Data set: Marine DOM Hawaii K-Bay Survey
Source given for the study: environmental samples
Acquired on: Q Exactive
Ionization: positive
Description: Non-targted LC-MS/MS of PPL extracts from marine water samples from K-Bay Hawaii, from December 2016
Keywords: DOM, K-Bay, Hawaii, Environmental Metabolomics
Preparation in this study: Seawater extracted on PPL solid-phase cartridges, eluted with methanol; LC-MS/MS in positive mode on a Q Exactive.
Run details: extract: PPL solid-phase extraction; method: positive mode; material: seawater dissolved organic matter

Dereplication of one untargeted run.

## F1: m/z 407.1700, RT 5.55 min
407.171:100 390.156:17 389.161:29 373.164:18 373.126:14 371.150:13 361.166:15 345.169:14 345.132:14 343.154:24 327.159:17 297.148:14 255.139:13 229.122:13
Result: Likely formula C21H26O8 ([M+H]+, ion C21H27O8+).
Peaks:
  229.122 C15H17O2+ loss of C6H10O6
  255.139 C17H19O2+ loss of C4H8O6
  297.148 C19H21O3+ loss of C2H6O5
  327.159 C20H23O4+ loss of CH4O4
  343.154 C20H23O5+ loss of CH2O2 + H2O
  345.132 C19H21O6+ loss of C2H6O2
  345.169 C20H25O5+ loss of CH2O3
  361.166 C20H25O6+ loss of CH2O2
  371.150 C21H23O6+ loss of 2 H2O
  373.126 C20H21O7+ loss of CH6O
  389.161 C21H25O7+ loss of H2O
  407.171 C21H27O8+ (precursor)

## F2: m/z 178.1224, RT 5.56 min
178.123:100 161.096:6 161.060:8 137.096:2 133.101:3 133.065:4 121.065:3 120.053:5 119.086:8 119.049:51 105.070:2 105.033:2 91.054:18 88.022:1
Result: Composition C11H16NO+; not identified further.
Peaks:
  91.054 C7H7+ loss of C4H9NO
  105.033 C7H5O+ loss of C4H11N
  119.049 C8H7O+ loss of C3H9N
  119.086 C9H11+ loss of C2H5NO
  121.065 C8H9O+ loss of C3H7N
  133.065 C9H9O+ loss of C2H7N
  133.101 C10H13+ loss of CH3NO
  161.096 C11H13O+ loss of NH3
  178.123 C11H16NO+ (precursor)

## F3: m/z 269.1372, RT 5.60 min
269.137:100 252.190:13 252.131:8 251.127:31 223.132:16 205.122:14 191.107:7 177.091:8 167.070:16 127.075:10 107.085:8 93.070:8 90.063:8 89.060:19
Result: Composition C14H21O5+; not identified further.
Peaks:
  89.060 C4H9O2+ loss of C10H12O3
  93.070 C7H9+ loss of C7H12O5
  107.085 C8H11+ loss of C6H10O5
  127.075 C7H11O2+ loss of C7H10O3
  167.070 C9H11O3+ loss of C5H10O2
  177.091 C11H13O2+ loss of C3H8O3
  191.107 C12H15O2+ loss of C2H6O3
  205.122 C13H17O2+ loss of CH2O2 + H2O
  223.132 C13H19O3+ loss of CH2O2
  251.127 C14H19O4+ loss of H2O
  269.137 C14H21O5+ (precursor)

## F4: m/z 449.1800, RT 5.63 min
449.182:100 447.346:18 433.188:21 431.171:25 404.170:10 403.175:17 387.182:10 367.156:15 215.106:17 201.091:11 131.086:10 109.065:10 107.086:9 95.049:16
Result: Composition C23H29O9+; not identified further.
Peaks:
  95.049 C6H7O+
  107.086 C8H11+
  109.065 C7H9O+
  131.086 C10H11+
  201.091 C13H13O2+
  215.106 C14H15O2+
  367.156 C22H23O5+ loss of CH6O4
  387.182 C22H27O6+ loss of CH2O3
  403.175 C22H27O7+ loss of CH2O2
  431.171 C23H27O8+ loss of H2O
  449.182 C23H29O9+ (precursor)

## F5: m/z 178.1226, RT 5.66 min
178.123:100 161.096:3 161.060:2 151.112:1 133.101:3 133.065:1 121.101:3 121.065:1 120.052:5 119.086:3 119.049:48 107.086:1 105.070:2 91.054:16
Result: Composition C11H16NO+; not identified further.
Peaks:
  91.054 C7H7+ loss of C4H9NO
  105.070 C8H9+ loss of C3H7NO
  119.049 C8H7O+ loss of C3H9N
  119.086 C9H11+ loss of C2H5NO
  121.101 C9H13+ loss of C2H3NO
  133.101 C10H13+ loss of CH3NO
  161.096 C11H13O+ loss of NH3
  178.123 C11H16NO+ (precursor)

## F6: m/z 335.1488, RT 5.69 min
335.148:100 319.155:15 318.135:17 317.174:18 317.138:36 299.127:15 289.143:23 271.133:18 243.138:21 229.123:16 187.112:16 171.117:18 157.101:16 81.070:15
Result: Composition C18H23O6+; not identified further.
Peaks:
  81.070 C6H9+
  157.101 C12H13+ loss of C6H10O6
  171.117 C13H15+ loss of C5H8O6
  187.112 C13H15O+ loss of C5H8O5
  229.123 C15H17O2+ loss of C3H6O4
  243.138 C16H19O2+ loss of C2H4O4
  271.133 C17H19O3+ loss of CH2O2 + H2O
  289.143 C17H21O4+ loss of CH2O2
  299.127 C18H19O4+ loss of 2 H2O
  317.138 C18H21O5+ loss of H2O
  335.148 C18H23O6+ (precursor)

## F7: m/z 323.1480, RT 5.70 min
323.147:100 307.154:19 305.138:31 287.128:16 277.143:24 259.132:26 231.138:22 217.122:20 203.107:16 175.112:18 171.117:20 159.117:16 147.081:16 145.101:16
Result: Composition C17H23O6+; not identified further.
Peaks:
  145.101 C11H13+ loss of C6H10O6
  147.081 C10H11O+ loss of C7H12O5
  159.117 C12H15+ loss of C5H8O6
  171.117 C13H15+ loss of C4H8O6
  175.112 C12H15O+ loss of C5H8O5
  203.107 C13H15O2+ loss of C4H8O4
  217.122 C14H17O2+ loss of C3H6O4
  231.138 C15H19O2+ loss of C2H4O4
  259.132 C16H19O3+ loss of CH2O2 + H2O
  277.143 C16H21O4+ loss of CH2O2
  287.128 C17H19O4+ loss of 2 H2O
  305.138 C17H21O5+ loss of H2O
  323.147 C17H23O6+ (precursor)

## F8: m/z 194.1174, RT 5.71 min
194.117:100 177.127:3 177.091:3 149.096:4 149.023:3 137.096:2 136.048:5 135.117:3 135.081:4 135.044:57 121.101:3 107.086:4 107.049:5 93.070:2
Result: Composition C11H16NO2+; not identified further.
Peaks:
  93.070 C7H9+ loss of C4H7NO2
  107.049 C7H7O+ loss of C4H9NO
  107.086 C8H11+ loss of C3H5NO2
  121.101 C9H13+ loss of C2H3NO2
  135.044 C8H7O2+ loss of C3H9N
  135.081 C9H11O+ loss of C2H5NO
  135.117 C10H15+ loss of CHNO2
  149.096 C10H13O+ loss of CH3NO
  177.091 C11H13O2+ loss of NH3
  194.117 C11H16NO2+ (precursor)

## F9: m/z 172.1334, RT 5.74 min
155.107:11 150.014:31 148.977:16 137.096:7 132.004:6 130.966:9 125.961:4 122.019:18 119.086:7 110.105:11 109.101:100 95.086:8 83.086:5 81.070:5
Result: Likely formula C9H14O2 ([M+NH4]+, ion C9H18NO2+).
Peaks:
  81.070 C6H9+ loss of C3H9NO2
  83.086 C6H11+ loss of C3H7NO2
  95.086 C7H11+ loss of C2H7NO2
  109.101 C8H13+ loss of CH5NO2
  119.086 C9H11+ loss of 2 H2O + NH3
  137.096 C9H13O+ loss of H2O + NH3
  155.107 C9H15O2+ loss of NH3

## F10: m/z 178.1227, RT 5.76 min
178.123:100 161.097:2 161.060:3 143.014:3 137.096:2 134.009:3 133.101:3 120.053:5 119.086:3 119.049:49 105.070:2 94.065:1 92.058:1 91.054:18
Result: Composition C11H16NO+; not identified further.
Peaks:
  91.054 C7H7+ loss of C4H9NO
  105.070 C8H9+ loss of C3H7NO
  119.049 C8H7O+ loss of C3H9N
  119.086 C9H11+ loss of C2H5NO
  133.101 C10H13+ loss of CH3NO
  161.097 C11H13O+ loss of NH3
  178.123 C11H16NO+ (precursor)

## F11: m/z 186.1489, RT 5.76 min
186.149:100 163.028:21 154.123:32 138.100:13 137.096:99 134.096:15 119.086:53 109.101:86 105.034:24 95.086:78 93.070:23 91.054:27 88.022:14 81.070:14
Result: Likely formula C10H19NO2 ([M+H]+, ion C10H20NO2+).
Possible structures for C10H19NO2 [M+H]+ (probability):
  methyl 2-[1-(aminomethyl)cyclohexyl]acetate, COC(=O)CC1(CN)CCCCC1, p=47%
  not listed, p=53%
Peaks:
  81.070 C6H9+ loss of C4H11NO2
  91.054 C7H7+ loss of C3H13NO2
  93.070 C7H9+ loss of C3H11NO2
  95.086 C7H11+ loss of C3H9NO2
  109.101 C8H13+ loss of C2H7NO2
  119.086 C9H11+ loss of CH9NO2
  134.096 C9H12N+ loss of CH8O2
  137.096 C9H13O+ loss of CH7NO
  154.123 C9H16NO+ loss of CH4O
  186.149 C10H20NO2+ (precursor)

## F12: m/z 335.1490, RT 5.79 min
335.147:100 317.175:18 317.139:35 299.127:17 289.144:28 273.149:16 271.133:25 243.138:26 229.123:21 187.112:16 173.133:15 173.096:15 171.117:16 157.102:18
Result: Composition C18H23O6+; not identified further.
Peaks:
  157.102 C12H13+ loss of C6H10O6
  171.117 C13H15+ loss of C5H8O6
  173.096 C12H13O+ loss of C6H10O5
  173.133 C13H17+ loss of C5H6O6
  187.112 C13H15O+ loss of C5H8O5
  229.123 C15H17O2+ loss of C3H6O4
  243.138 C16H19O2+ loss of C2H4O4
  271.133 C17H19O3+ loss of CH2O2 + H2O
  273.149 C17H21O3+ loss of CH2O3
  289.144 C17H21O4+ loss of CH2O2
  299.127 C18H19O4+ loss of 2 H2O
  317.139 C18H21O5+ loss of H2O
  335.147 C18H23O6+ (precursor)

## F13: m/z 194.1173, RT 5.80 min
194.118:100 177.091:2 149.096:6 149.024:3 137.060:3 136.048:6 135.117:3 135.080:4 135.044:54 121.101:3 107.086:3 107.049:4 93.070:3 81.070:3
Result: Composition C11H16NO2+; not identified further.
Peaks:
  81.070 C6H9+ loss of C5H7NO2
  93.070 C7H9+ loss of C4H7NO2
  107.049 C7H7O+ loss of C4H9NO
  107.086 C8H11+ loss of C3H5NO2
  121.101 C9H13+ loss of C2H3NO2
  135.044 C8H7O2+ loss of C3H9N
  135.080 C9H11O+ loss of C2H5NO
  135.117 C10H15+ loss of CHNO2
  137.060 C8H9O2+ loss of C3H7N
  149.096 C10H13O+ loss of CH3NO
  177.091 C11H13O2+ loss of NH3
  194.118 C11H16NO2+ (precursor)

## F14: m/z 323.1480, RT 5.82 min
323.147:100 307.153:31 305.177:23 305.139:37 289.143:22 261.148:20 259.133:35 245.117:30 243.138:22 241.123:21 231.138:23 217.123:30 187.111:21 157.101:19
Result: Likely formula C17H22O6 ([M+H]+, ion C17H23O6+).
Peaks:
  157.101 C12H13+ loss of C5H10O6
  187.111 C13H15O+ loss of C4H8O5
  217.123 C14H17O2+ loss of C3H6O4
  231.138 C15H19O2+ loss of C2H4O4
  241.123 C16H17O2+ loss of CH6O4
  243.138 C16H19O2+ loss of CH4O4
  245.117 C15H17O3+ loss of C2H6O3
  259.133 C16H19O3+ loss of CH2O2 + H2O
  261.148 C16H21O3+ loss of CH2O3
  305.139 C17H21O5+ loss of H2O
  323.147 C17H23O6+ (precursor)

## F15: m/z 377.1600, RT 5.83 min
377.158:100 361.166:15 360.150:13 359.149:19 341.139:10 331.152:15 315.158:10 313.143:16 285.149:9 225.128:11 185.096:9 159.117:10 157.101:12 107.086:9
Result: Ion formula probably C20H25O7+.
Peaks:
  107.086 C8H11+
  157.101 C12H13+
  159.117 C12H15+
  185.096 C13H13O+ loss of C7H12O6
  225.128 C16H17O+ loss of C4H8O6
  285.149 C18H21O3+ loss of C2H4O4
  313.143 C19H21O4+ loss of CH2O2 + H2O
  315.158 C19H23O4+ loss of CH2O3
  331.152 C19H23O5+ loss of CH2O2
  341.139 C20H21O5+ loss of 2 H2O
  359.149 C20H23O6+ loss of H2O
  377.158 C20H25O7+ (precursor)

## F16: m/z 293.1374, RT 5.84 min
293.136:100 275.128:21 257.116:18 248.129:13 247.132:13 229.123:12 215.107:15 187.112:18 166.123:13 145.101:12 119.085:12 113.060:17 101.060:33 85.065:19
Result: Composition C16H21O5+; not identified further.
Peaks:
  85.065 C5H9O+
  101.060 C5H9O2+ loss of C11H12O3
  113.060 C6H9O2+ loss of C10H12O3
  119.085 C9H11+ loss of C7H10O5
  145.101 C11H13+ loss of C5H8O5
  187.112 C13H15O+ loss of C3H6O4
  215.107 C14H15O2+ loss of C2H6O3
  229.123 C15H17O2+ loss of CH2O2 + H2O
  247.132 C15H19O3+ loss of CH2O2
  257.116 C16H17O3+ loss of 2 H2O
  275.128 C16H19O4+ loss of H2O
  293.136 C16H21O5+ (precursor)

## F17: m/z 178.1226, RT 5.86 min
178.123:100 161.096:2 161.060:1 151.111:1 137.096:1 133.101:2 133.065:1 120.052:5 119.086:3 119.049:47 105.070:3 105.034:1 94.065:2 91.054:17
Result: Composition C11H16NO+; not identified further.
Peaks:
  91.054 C7H7+ loss of C4H9NO
  94.065 C6H8N+ loss of C5H8O
  105.070 C8H9+ loss of C3H7NO
  119.049 C8H7O+ loss of C3H9N
  119.086 C9H11+ loss of C2H5NO
  133.101 C10H13+ loss of CH3NO
  178.123 C11H16NO+ (precursor)

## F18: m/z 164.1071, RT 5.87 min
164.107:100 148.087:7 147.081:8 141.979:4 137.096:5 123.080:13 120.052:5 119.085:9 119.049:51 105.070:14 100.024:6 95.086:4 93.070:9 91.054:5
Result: Composition C10H14NO+; not identified further.
Peaks:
  91.054 C7H7+ loss of C3H7NO
  93.070 C7H9+ loss of C3H5NO
  95.086 C7H11+ loss of C3H3NO
  105.070 C8H9+ loss of C2H5NO
  119.049 C8H7O+ loss of C2H7N
  119.085 C9H11+ loss of CH3NO
  123.080 C8H11O+ loss of C2H3N
  137.096 C9H13O+ loss of HCN
  147.081 C10H11O+ loss of NH3
  164.107 C10H14NO+ (precursor)

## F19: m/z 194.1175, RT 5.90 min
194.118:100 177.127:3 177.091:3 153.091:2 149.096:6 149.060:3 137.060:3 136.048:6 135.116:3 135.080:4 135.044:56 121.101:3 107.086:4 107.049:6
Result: Composition C11H16NO2+; not identified further.
Peaks:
  107.049 C7H7O+ loss of C4H9NO
  107.086 C8H11+ loss of C3H5NO2
  121.101 C9H13+ loss of C2H3NO2
  135.044 C8H7O2+ loss of C3H9N
  135.080 C9H11O+ loss of C2H5NO
  135.116 C10H15+ loss of CHNO2
  137.060 C8H9O2+ loss of C3H7N
  149.060 C9H9O2+ loss of C2H7N
  149.096 C10H13O+ loss of CH3NO
  153.091 C9H13O2+ loss of C2H3N
  177.091 C11H13O2+ loss of NH3
  194.118 C11H16NO2+ (precursor)

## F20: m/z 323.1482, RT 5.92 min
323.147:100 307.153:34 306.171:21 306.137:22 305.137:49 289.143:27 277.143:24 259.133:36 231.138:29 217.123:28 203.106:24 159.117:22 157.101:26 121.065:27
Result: Likely formula C17H22O6 ([M+H]+, ion C17H23O6+).
Peaks:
  121.065 C8H9O+
  157.101 C12H13+ loss of C5H10O6
  159.117 C12H15+ loss of C5H8O6
  203.106 C13H15O2+ loss of C4H8O4
  217.123 C14H17O2+ loss of C3H6O4
  231.138 C15H19O2+ loss of C2H4O4
  259.133 C16H19O3+ loss of CH2O2 + H2O
  277.143 C16H21O4+ loss of CH2O2
  305.137 C17H21O5+ loss of H2O
  323.147 C17H23O6+ (precursor)

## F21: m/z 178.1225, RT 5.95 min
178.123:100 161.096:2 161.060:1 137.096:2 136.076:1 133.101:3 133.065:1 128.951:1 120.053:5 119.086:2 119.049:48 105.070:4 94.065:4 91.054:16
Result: Composition C11H16NO+; not identified further.
Peaks:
  91.054 C7H7+ loss of C4H9NO
  94.065 C6H8N+ loss of C5H8O
  105.070 C8H9+ loss of C3H7NO
  119.049 C8H7O+ loss of C3H9N
  119.086 C9H11+ loss of C2H5NO
  133.101 C10H13+ loss of CH3NO
  161.096 C11H13O+ loss of NH3
  178.123 C11H16NO+ (precursor)

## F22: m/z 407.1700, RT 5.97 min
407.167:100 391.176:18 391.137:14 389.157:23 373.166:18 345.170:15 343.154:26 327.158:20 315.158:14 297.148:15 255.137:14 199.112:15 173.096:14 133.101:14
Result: Likely formula C21H26O8 ([M+H]+, ion C21H27O8+).
Peaks:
  133.101 C10H13+
  173.096 C12H13O+
  199.112 C14H15O+
  255.137 C17H19O2+ loss of C4H8O6
  297.148 C19H21O3+ loss of C2H6O5
  315.158 C19H23O4+ loss of C2H4O4
  327.158 C20H23O4+ loss of CH4O4
  343.154 C20H23O5+ loss of CH2O2 + H2O
  345.170 C20H25O5+ loss of CH2O3
  389.157 C21H25O7+ loss of H2O
  391.137 C20H23O8+ loss of CH4
  407.167 C21H27O8+ (precursor)

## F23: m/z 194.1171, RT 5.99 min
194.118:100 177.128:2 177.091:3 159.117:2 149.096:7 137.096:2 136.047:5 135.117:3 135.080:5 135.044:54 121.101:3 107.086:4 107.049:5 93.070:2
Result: Level 3: related to the [M+H]+ ion of Dimoxamine, CCC(N)Cc1cc(OC)c(C)cc1OC, with -C2H6 (-30.0470 Da). (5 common, 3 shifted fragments) Likely C11H15NO2, observed as [M+H]+. The scaffold is a hypothesis.
Peaks:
  107.049 C7H7O+ loss of C4H9NO
  107.086 C8H11+ loss of C3H5NO2
  135.044 C8H7O2+ loss of C3H9N
  135.080 C9H11O+ loss of C2H5NO
  137.096 C9H13O+ loss of C2H3NO
  177.091 C11H13O2+ loss of NH3
  194.118 C11H16NO2+ (precursor)

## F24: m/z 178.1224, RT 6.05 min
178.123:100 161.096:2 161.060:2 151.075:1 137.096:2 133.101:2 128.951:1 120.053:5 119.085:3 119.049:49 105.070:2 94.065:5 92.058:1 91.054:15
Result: Composition C11H16NO+; not identified further.
Peaks:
  91.054 C7H7+ loss of C4H9NO
  94.065 C6H8N+ loss of C5H8O
  119.049 C8H7O+ loss of C3H9N
  119.085 C9H11+ loss of C2H5NO
  133.101 C10H13+ loss of CH3NO
  161.096 C11H13O+ loss of NH3
  178.123 C11H16NO+ (precursor)

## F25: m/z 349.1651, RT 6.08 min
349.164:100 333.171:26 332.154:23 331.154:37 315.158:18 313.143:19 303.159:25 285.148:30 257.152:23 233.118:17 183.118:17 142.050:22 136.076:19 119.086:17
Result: Composition C19H25O6+; not identified further.
Peaks:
  119.086 C9H11+
  183.118 C14H15+ loss of C5H10O6
  233.118 C14H17O3+ loss of C5H8O3
  257.152 C17H21O2+ loss of C2H4O4
  285.148 C18H21O3+ loss of CH2O2 + H2O
  303.159 C18H23O4+ loss of CH2O2
  313.143 C19H21O4+ loss of 2 H2O
  331.154 C19H23O5+ loss of H2O
  349.164 C19H25O6+ (precursor)

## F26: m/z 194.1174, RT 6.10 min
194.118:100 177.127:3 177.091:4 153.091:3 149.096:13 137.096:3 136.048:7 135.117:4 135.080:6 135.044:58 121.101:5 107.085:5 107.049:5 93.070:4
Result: Composition C11H16NO2+; not identified further.
Peaks:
  93.070 C7H9+ loss of C4H7NO2
  107.049 C7H7O+ loss of C4H9NO
  107.085 C8H11+ loss of C3H5NO2
  121.101 C9H13+ loss of C2H3NO2
  135.044 C8H7O2+ loss of C3H9N
  135.080 C9H11O+ loss of C2H5NO
  135.117 C10H15+ loss of CHNO2
  137.096 C9H13O+ loss of C2H3NO
  149.096 C10H13O+ loss of CH3NO
  153.091 C9H13O2+ loss of C2H3N
  177.091 C11H13O2+ loss of NH3
  194.118 C11H16NO2+ (precursor)

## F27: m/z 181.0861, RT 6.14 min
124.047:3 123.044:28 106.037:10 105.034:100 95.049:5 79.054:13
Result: Likely formula C10H12O3 ([M+H]+, ion C10H13O3+). Class: Benzene and substituted derivatives.
Possible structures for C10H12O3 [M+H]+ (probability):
  2-hydroxypropyl benzoate, CC(O)COC(=O)c1ccccc1, p=28%
  1-hydroxypropan-2-yl benzoate, CC(CO)OC(=O)c1ccccc1, p=16%
  3-hydroxypropyl benzoate, O=C(OCCCO)c1ccccc1, p=5%
  not listed, p=51%
Peaks:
  79.054 C6H7+ loss of C4H6O3
  95.049 C6H7O+ loss of C4H6O2
  105.034 C7H5O+ loss of C3H8O2
  123.044 C7H7O2+ loss of C3H6O

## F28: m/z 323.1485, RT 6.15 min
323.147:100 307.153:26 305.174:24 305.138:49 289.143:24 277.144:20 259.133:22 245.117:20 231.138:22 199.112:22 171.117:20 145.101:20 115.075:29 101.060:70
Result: Likely formula C17H22O6 ([M+H]+, ion C17H23O6+).
Peaks:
  101.060 C5H9O2+
  115.075 C6H11O2+
  145.101 C11H13+ loss of C6H10O6
  171.117 C13H15+ loss of C4H8O6
  199.112 C14H15O+ loss of C3H8O5
  231.138 C15H19O2+ loss of C2H4O4
  245.117 C15H17O3+ loss of C2H6O3
  259.133 C16H19O3+ loss of CH2O2 + H2O
  277.144 C16H21O4+ loss of CH2O2
  305.138 C17H21O5+ loss of H2O
  323.147 C17H23O6+ (precursor)

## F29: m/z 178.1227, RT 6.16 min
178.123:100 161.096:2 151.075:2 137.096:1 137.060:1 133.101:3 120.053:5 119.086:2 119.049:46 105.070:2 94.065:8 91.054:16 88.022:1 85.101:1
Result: Composition C11H16NO+; not identified further.
Possible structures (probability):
  (2-formylphenyl)methyl-trimethylazanium, C[N+](C)(C)Cc1ccccc1C=O as [M]+, p=20%
  trimethyl-(4-methylbenzoyl)azanium, Cc1ccc(C(=O)[N+](C)(C)C)cc1 as [M]+, p=15%
  3-methyl-N-propylbenzamide, CCCNC(=O)c1cccc(C)c1 as [M+H]+, p=3%
  not listed, p=62%
Peaks:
  91.054 C7H7+ loss of C4H9NO
  94.065 C6H8N+ loss of C5H8O
  119.049 C8H7O+ loss of C3H9N
  133.101 C10H13+ loss of CH3NO
  161.096 C11H13O+ loss of NH3
  178.123 C11H16NO+ (precursor)

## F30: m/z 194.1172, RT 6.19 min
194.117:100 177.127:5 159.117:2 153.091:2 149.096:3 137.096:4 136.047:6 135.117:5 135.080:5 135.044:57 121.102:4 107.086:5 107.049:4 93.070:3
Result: Composition C11H16NO2+; not identified further.
Peaks:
  93.070 C7H9+ loss of C4H7NO2
  107.049 C7H7O+ loss of C4H9NO
  107.086 C8H11+ loss of C3H5NO2
  121.102 C9H13+ loss of C2H3NO2
  135.044 C8H7O2+ loss of C3H9N
  135.080 C9H11O+ loss of C2H5NO
  135.117 C10H15+ loss of CHNO2
  137.096 C9H13O+ loss of C2H3NO
  149.096 C10H13O+ loss of CH3NO
  153.091 C9H13O2+ loss of C2H3N
  194.117 C11H16NO2+ (precursor)

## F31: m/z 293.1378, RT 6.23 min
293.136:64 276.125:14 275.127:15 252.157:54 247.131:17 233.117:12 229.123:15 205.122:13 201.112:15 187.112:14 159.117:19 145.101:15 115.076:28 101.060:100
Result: Composition C16H21O5+; not identified further.
Possible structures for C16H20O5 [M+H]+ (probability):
  CC1C2(C)C(=O)OCC2(C)C23CC4OC4(C)C12CC(=O)O3, p=19%
  CC(O)=C1C(=O)OCC1(C1CC1)C1(C)OC(=O)C(C)=C1C, p=3%
  not listed, p=78%
Peaks:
  101.060 C5H9O2+ loss of C11H12O3
  115.076 C6H11O2+ loss of C10H10O3
  145.101 C11H13+ loss of C5H8O5
  159.117 C12H15+ loss of C4H6O5
  187.112 C13H15O+ loss of C3H6O4
  201.112 C10H17O4+ loss of C6H4O
  205.122 C13H17O2+ loss of C3H4O3
  229.123 C15H17O2+ loss of CH2O2 + H2O
  233.117 C14H17O3+ loss of C2H4O2
  247.131 C15H19O3+ loss of CH2O2
  275.127 C16H19O4+ loss of H2O
  293.136 C16H21O5+ (precursor)

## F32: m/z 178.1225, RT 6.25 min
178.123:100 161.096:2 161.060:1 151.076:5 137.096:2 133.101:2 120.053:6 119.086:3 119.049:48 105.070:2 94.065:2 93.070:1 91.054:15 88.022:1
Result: Composition C11H16NO+; not identified further.
Peaks:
  91.054 C7H7+ loss of C4H9NO
  105.070 C8H9+ loss of C3H7NO
  119.049 C8H7O+ loss of C3H9N
  119.086 C9H11+ loss of C2H5NO
  133.101 C10H13+ loss of CH3NO
  137.096 C9H13O+ loss of C2H3N
  161.096 C11H13O+ loss of NH3
  178.123 C11H16NO+ (precursor)

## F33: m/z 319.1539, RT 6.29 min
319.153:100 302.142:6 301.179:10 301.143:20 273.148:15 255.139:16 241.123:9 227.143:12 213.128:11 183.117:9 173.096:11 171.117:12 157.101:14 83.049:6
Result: Composition C18H23O5+; not identified further.
Peaks:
  83.049 C5H7O+
  157.101 C12H13+ loss of C6H10O5
  171.117 C13H15+ loss of C5H8O5
  173.096 C12H13O+ loss of C6H10O4
  183.117 C14H15+ loss of C4H8O5
  213.128 C15H17O+ loss of C3H6O4
  227.143 C16H19O+ loss of C2H4O4
  241.123 C16H17O2+ loss of C2H6O3
  255.139 C17H19O2+ loss of CH2O2 + H2O
  273.148 C17H21O3+ loss of CH2O2
  301.143 C18H21O4+ loss of H2O
  319.153 C18H23O5+ (precursor)
